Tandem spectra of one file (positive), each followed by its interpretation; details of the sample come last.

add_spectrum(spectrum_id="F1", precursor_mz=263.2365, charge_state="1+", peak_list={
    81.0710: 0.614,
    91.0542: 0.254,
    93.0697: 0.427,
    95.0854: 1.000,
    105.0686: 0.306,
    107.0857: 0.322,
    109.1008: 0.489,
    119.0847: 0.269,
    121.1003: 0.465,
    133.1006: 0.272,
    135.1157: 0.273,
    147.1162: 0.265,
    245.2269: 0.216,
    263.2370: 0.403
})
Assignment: Composition C18H31O+; not identified further. Confidence 0.99. Retention 425 s.
Annotated peaks: 91.0542 = C7H7+ | 93.0697 = C7H9+ | 95.0854 = C7H11+ | 105.0686 = C8H9+ | 107.0857 = C8H11+ | 109.1008 = C8H13+ | 119.0847 = C9H11+ | 121.1003 = C9H13+ | 133.1006 = C10H13+ | 135.1157 = C10H15+ | 147.1162 = C11H15+ | 245.2269 = C18H29+ loss of H2O | 263.2370 = C18H31O+ (precursor)

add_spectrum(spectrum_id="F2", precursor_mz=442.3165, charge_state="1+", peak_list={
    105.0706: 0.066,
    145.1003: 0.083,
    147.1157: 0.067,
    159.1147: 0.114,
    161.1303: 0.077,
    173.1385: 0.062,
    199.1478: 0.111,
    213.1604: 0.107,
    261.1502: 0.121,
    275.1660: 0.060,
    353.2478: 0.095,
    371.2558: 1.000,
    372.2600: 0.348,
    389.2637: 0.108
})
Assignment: Likely formula C24H40O6 ([M+NH4]+, ion C24H44NO6+). Confidence 0.94. Retention 311 s.
Chance of each structure for C24H40O6 [M+NH4]+: alpha-Phocaecholic acid, CC(CC(O)C(=O)O)C1CCC2C3C(O)CC4CC(O)CCC4(C)C3CC(O)C12C: 0.04 | CC(CCC(=O)O)C1CCC2C3C(O)CC4(O)CC(O)CCC4(C)C3CC(O)C12C: 0.04 | CC(CCC(=O)O)C1CCC2C3C(O)CC4CC(O)CCC4(CO)C3CC(O)C12C: 0.03 | CC(CC(O)C(=O)O)C1(O)CCC2C3C(O)CC4CC(O)CCC4(C)C3CCC21C: 0.03 | other: 0.86
Annotated peaks: 105.0706 = C8H9+ | 145.1003 = C11H13+ | 147.1157 = C11H15+ | 199.1478 = C15H19+ | 353.2478 = C24H33O2+ loss of H11NO4 | 371.2558 = C24H35O3+ loss of H9NO3

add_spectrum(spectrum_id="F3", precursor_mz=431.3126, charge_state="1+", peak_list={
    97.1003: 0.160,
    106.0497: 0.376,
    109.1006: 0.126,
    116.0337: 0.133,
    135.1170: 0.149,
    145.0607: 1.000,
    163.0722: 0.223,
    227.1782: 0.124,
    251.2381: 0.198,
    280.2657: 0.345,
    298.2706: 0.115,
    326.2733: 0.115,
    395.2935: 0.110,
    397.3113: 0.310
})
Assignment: Likely formula C22H42N2O6 ([M+H]+, ion C22H43N2O6+). Class: Carboxylic acids and derivatives. Confidence 0.97. Retention 420 s.
Chance of each structure for C22H42N2O6 [M+H]+: N-3-hydroxy-13-methyl-hexadecanoyl glycyl-serine, CC(C)CCCCCCCCCCCC(O)CC(=O)NCC(=O)NC(CO)C(=O)O: 0.30 | CCCC(C)CCCCCCCCCC(O)CC(=O)NCC(=O)NC(CO)C(=O)O: 0.04 | CCCCCCCCCCCCCCC(O)CC(=O)NCC(=O)NC(CO)C(=O)O (in silico): 0.03 | other: 0.63
Annotated peaks: 97.1003 = C7H13+ | 106.0497 = C3H8NO3+ | 109.1006 = C8H13+ | 116.0337 = C4H6NO3+ | 135.1170 = C10H15+ | 145.0607 = C5H9N2O3+ | 227.1782 = C17H23+

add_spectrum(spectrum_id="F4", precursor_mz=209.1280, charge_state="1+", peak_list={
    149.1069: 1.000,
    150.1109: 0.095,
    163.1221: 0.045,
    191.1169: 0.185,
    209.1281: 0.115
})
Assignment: Composition C11H17N2O2+; not identified further. Confidence 0.99. Retention 184 s.
Annotated peaks: 149.1069 = C9H13N2+ loss of C2H4O2 | 163.1221 = C10H15N2+ loss of CH2O2 | 191.1169 = C11H15N2O+ loss of H2O | 209.1281 = C11H17N2O2+ (precursor)

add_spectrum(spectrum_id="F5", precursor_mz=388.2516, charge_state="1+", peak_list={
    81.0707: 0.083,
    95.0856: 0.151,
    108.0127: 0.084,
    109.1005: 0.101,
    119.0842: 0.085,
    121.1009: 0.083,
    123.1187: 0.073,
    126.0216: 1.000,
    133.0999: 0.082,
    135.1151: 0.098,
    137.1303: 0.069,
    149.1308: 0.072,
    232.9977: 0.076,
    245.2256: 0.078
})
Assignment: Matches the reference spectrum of FA 18:2 amide of taurine: C20H37NO4S, ion [M+H]+. Retention 421 s.
Annotated peaks: 81.0707 = C6H9+ | 95.0856 = C7H11+ | 109.1005 = C8H13+ | 119.0842 = C9H11+ | 121.1009 = C9H13+ | 126.0216 = C2H8NO3S+ | 133.0999 = C10H13+ | 245.2256 = C18H29+

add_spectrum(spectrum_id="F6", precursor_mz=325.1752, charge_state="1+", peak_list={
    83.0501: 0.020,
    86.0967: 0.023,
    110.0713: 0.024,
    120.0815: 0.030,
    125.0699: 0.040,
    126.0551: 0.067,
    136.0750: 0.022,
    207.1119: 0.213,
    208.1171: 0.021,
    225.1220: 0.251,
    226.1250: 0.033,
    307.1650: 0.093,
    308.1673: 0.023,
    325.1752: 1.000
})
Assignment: Ion C16H25N2O5+; neutral C16H24N2O5, RDBE 6; structure open. Retention 216 s.
Annotated peaks: 86.0967 = C5H12N+ | 120.0815 = C8H10N+ | 125.0699 = C6H9N2O+ | 126.0551 = C6H8NO2+ | 136.0750 = C8H10NO+ | 207.1119 = C11H15N2O2+ | 225.1220 = C11H17N2O3+ | 307.1650 = C16H23N2O4+ loss of H2O | 325.1752 = C16H25N2O5+ (precursor)

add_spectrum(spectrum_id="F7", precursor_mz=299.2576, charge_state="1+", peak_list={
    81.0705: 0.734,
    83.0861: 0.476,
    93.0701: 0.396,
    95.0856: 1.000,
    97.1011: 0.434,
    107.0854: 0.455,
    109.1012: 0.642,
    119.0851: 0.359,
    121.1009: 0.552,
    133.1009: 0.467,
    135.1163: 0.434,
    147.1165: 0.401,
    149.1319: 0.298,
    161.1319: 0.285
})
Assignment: Composition C18H35O3+; not identified further. Confidence 1.00. Retention 425 s.
Annotated peaks: 81.0705 = C6H9+ | 83.0861 = C6H11+ | 93.0701 = C7H9+ | 95.0856 = C7H11+ | 97.1011 = C7H13+ | 107.0854 = C8H11+ | 109.1012 = C8H13+ | 119.0851 = C9H11+ | 121.1009 = C9H13+ | 133.1009 = C10H13+ | 135.1163 = C10H15+ | 147.1165 = C11H15+ | 149.1319 = C11H17+ | 161.1319 = C12H17+

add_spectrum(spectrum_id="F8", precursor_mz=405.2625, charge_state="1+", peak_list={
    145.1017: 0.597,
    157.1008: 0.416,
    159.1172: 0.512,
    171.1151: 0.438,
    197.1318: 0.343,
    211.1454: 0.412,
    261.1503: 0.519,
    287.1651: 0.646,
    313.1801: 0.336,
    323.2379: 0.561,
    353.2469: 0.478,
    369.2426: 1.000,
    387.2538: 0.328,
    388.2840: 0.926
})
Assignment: Composition C24H37O5+; not identified further. Confidence 1.00. Retention 292 s.
Chance of each structure: CC(CCC(=O)O)C1CCC2C3C(=CC(=O)C12C)C1(C)CCC(O)CC1CC3O as [M+H]+: 0.10 | CC(CC(O)C(=O)O)C1CCC2C3C(=O)CC4CC(O)CCC4(C)C3CC(O)C12C as [M+H-H2O]+ (in silico): 0.10 | other: 0.80
Annotated peaks: 145.1017 = C11H13+ | 157.1008 = C12H13+ | 159.1172 = C12H15+ | 197.1318 = C15H17+ | 287.1651 = C18H23O3+ | 323.2379 = C23H31O+ loss of CH6O4 | 369.2426 = C24H33O3+ loss of 2 H2O | 387.2538 = C24H35O4+ loss of H2O

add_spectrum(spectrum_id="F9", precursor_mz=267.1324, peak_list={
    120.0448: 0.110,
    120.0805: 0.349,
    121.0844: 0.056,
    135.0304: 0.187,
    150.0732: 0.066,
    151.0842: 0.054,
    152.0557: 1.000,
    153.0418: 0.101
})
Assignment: Unassigned. Retention 88 s.

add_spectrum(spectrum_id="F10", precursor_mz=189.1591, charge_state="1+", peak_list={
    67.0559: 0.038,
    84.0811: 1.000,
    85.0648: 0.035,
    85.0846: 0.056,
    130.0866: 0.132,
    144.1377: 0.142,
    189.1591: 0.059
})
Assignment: C9H20N2O2, seen as [M+H]+. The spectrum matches Nepsilon,nepsilon,nepsilon-trimethyllysine, C[N+](C)(C)CCCCC(N)C(=O)[O-] (MSI level 2). Retention 16 s.
Annotated peaks: 84.0811 = C5H10N+ | 85.0648 = C5H9O+ | 130.0866 = C6H12NO2+ loss of C3H9N | 144.1377 = C8H18NO+ loss of CH3NO | 189.1591 = C9H21N2O2+ (precursor)

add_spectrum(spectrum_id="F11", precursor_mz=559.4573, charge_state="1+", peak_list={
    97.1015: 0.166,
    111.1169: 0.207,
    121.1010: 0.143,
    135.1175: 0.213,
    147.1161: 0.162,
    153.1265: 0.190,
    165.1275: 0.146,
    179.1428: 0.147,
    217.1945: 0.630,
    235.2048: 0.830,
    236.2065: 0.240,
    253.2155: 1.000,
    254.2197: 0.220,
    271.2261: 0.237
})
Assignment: Likely formula C32H62O7 ([M+H]+, ion C32H63O7+). Confidence 0.91. Retention 427 s.
Chance of each structure for C32H62O7 [M+H]+: O=C(O)CCCCCCCCC(O)CCCCCCOC(=O)CCCCCCCCC(O)CCCCCCO: 0.17 | O=C(O)CCCCCCCCC(CCCCCCO)OC(=O)CCCCCCCCC(O)CCCCCCO: 0.06 | other: 0.77
Annotated peaks: 97.1015 = C7H13+ | 111.1169 = C8H15+ | 121.1010 = C9H13+ | 135.1175 = C10H15+ | 147.1161 = C11H15+ | 153.1265 = C10H17O+ | 165.1275 = C11H17O+ | 179.1428 = C12H19O+ | 217.1945 = C16H25+ | 235.2048 = C16H27O+ | 253.2155 = C16H29O2+ | 271.2261 = C16H31O3+

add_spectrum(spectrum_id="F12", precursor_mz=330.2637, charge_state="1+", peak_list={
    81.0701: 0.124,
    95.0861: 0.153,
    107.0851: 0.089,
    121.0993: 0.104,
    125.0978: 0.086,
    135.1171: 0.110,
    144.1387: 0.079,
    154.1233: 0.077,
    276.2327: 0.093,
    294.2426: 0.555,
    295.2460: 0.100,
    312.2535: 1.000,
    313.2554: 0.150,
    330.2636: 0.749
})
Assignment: Likely formula C18H35NO4 ([M+H]+, ion C18H36NO4+). Confidence 0.82. Retention 268 s.
Annotated peaks: 81.0701 = C6H9+ | 95.0861 = C7H11+ | 107.0851 = C8H11+ | 135.1171 = C10H15+ | 144.1387 = C8H18NO+ | 276.2327 = C18H30NO+ loss of 3 H2O | 294.2426 = C18H32NO2+ loss of 2 H2O | 312.2535 = C18H34NO3+ loss of H2O | 330.2636 = C18H36NO4+ (precursor)

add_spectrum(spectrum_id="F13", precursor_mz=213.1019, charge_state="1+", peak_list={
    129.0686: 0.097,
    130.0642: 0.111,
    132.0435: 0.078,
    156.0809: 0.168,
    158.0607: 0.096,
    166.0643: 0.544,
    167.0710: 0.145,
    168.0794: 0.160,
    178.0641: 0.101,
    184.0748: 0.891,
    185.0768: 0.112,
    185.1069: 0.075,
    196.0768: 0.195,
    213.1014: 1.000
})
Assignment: Best formula C13H12N2O as [M+H]+; not identified further. Retention 210 s.
Annotated peaks: 129.0686 = C10H9+ loss of C3H4N2O | 130.0642 = C9H8N+ loss of C4H5NO | 132.0435 = C8H6NO+ loss of C5H7N | 156.0809 = C11H10N+ loss of C2H3NO | 158.0607 = C10H8NO+ loss of C3H5N | 166.0643 = C12H8N+ loss of CH5NO | 168.0794 = C12H10N+ loss of CH3NO | 178.0641 = C13H8N+ loss of H2O + NH3 | 184.0748 = C12H10NO+ loss of CH3N | 185.1069 = C12H13N2+ loss of CO | 213.1014 = C13H13N2O+ (precursor)

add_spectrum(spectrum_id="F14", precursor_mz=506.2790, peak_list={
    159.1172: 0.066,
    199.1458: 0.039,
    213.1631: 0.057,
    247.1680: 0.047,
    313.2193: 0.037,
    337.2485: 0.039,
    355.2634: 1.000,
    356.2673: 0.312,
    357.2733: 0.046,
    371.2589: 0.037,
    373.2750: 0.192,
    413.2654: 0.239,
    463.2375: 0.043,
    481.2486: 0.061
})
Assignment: Not annotated. Retention 313 s.

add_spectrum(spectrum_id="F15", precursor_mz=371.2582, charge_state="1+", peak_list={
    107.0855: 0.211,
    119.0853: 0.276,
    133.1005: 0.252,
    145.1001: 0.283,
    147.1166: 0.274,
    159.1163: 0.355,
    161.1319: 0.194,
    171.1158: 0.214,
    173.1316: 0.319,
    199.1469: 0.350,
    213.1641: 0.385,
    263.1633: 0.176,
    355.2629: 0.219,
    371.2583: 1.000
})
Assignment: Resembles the [M+H-2H2O]+ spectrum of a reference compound (CC(CC(O)C(=O)O)C1CCC2C3C(O)CC4CC(O)CCC4(C)C3CCC12C, m/z 373.2737); the precursor differs by -H2. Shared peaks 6, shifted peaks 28. Ion formula C24H35O3+. Treat the relationship as a lead only. Retention 309 s.
Annotated peaks: 107.0855 = C8H11+ | 119.0853 = C9H11+ | 133.1005 = C10H13+ | 145.1001 = C11H13+ | 147.1166 = C11H15+ | 159.1163 = C12H15+ | 161.1319 = C12H17+ | 171.1158 = C13H15+ | 173.1316 = C13H17+ | 199.1469 = C15H19+ | 213.1641 = C16H21+ | 263.1633 = C16H23O3+ | 371.2583 = C24H35O3+ (precursor)

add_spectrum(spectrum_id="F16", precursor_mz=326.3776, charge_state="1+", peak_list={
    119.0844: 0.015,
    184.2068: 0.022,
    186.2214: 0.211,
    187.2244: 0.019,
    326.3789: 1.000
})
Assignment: [M]+ of C22H48N: Didecyl-dimethylammonium, CCCCCCCCCC[N+](C)(C)CCCCCCCCCC, or an isomer much like it. Confidence 0.96. Retention 468 s.
Chance of each structure for C22H48N [M]+: Didecyl-dimethylammonium, CCCCCCCCCC[N+](C)(C)CCCCCCCCCC: 0.96 | other: 0.04
Annotated peaks: 186.2214 = C12H28N+ | 326.3789 = C22H48N+ (precursor)

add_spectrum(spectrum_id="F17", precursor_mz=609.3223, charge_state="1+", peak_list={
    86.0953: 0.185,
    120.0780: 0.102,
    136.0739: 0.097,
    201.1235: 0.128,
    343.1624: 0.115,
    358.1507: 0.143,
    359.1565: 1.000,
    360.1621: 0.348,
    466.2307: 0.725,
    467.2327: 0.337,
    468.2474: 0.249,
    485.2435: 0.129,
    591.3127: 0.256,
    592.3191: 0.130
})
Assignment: Likely formula C33H44N4O7 ([M+H]+, ion C33H45N4O7+). Class: Tetrapyrroles and derivatives. Confidence 0.97. Retention 273 s.
Annotated peaks: 86.0953 = C5H12N+ | 201.1235 = C9H17N2O3+ | 358.1507 = C19H22N2O5+• | 359.1565 = C14H23N4O7+ | 466.2307 = C26H32N3O5+ | 468.2474 = C26H34N3O5+ | 485.2435 = C30H33N2O4+ | 591.3127 = C33H43N4O6+ loss of H2O

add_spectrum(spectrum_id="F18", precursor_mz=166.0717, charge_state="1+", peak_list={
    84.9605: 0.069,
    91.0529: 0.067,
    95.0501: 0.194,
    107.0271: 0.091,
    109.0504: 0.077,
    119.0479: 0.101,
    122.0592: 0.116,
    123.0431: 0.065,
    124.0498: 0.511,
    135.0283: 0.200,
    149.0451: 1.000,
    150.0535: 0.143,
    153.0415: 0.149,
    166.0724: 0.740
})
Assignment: Likely formula C6H7N5O ([M+H]+, ion C6H8N5O+). Confidence 0.98. Retention 26 s.
Chance of each structure for C6H7N5O [M+H]+: 7-MeG, Cn1cnc2nc(N)nc(O)c21: 0.34 | 1-Methylguanine, Cn1c(N)nc2nc[nH]c2c1=O: 0.05 | other: 0.61
Annotated peaks: 109.0504 = C4H5N4+ loss of C2H3NO | 122.0592 = C5H6N4+• | 124.0498 = C5H6N3O+ loss of CH2N2 | 149.0451 = C6H5N4O+ loss of NH3 | 150.0535 = C6H6N4O+• | 166.0724 = C6H8N5O+ (precursor)

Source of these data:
Organism or sample type: Mus musculus
Instrument: maXis
Study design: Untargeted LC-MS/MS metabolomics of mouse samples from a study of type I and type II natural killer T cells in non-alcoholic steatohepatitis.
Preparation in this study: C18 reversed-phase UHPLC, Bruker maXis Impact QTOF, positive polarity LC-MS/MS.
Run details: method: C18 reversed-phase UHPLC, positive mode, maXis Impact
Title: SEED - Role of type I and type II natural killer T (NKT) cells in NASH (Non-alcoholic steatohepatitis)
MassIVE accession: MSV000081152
